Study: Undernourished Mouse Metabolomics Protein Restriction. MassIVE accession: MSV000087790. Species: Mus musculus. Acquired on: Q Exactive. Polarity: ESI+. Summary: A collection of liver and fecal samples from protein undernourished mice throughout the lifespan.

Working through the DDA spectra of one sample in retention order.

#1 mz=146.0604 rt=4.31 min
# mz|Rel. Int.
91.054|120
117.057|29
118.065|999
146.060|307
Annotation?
Ion formula C9H8NO+; adduct and structure open. Possibly formed in the source.
Annotated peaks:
  91.054: C7H7+ (C2HNO lost)
  118.065: C8H8N+ (CO lost)
  146.060: C9H8NO+ precursor

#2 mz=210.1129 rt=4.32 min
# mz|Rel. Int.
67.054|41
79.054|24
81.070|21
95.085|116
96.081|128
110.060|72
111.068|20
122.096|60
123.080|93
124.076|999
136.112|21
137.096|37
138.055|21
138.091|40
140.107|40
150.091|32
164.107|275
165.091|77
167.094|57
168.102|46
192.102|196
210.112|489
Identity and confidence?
Likely formula C11H15NO3 ([M+H]+, ion C11H16NO3+).
Annotated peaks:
  67.054: C5H7+
  95.085: C7H11+
  96.081: C6H10N+
  110.060: C6H8NO+
  122.096: C8H12N+ (C3H4O3 lost)
  123.080: C8H11O+ (C3H5NO2 lost)
  124.076: C7H10NO+ (C4H6O2 lost)
  138.091: C8H12NO+ (C3H4O2 lost)
  140.107: C8H14NO+ (C3H2O2 lost)
  164.107: C10H14NO+ (CH2O2 lost)
  165.091: C10H13O2+ (CH3NO lost)
  168.102: C9H14NO2+ (C2H2O lost)
  192.102: C11H14NO2+ (H2O lost)
  210.112: C11H16NO3+ precursor

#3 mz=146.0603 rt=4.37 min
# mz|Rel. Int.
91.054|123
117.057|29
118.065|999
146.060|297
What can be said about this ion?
Ion formula C9H8NO+; adduct and structure open. Possibly formed in the source.
Annotated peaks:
  91.054: C7H7+ (C2HNO lost)
  118.065: C8H8N+ (CO lost)
  146.060: C9H8NO+ precursor
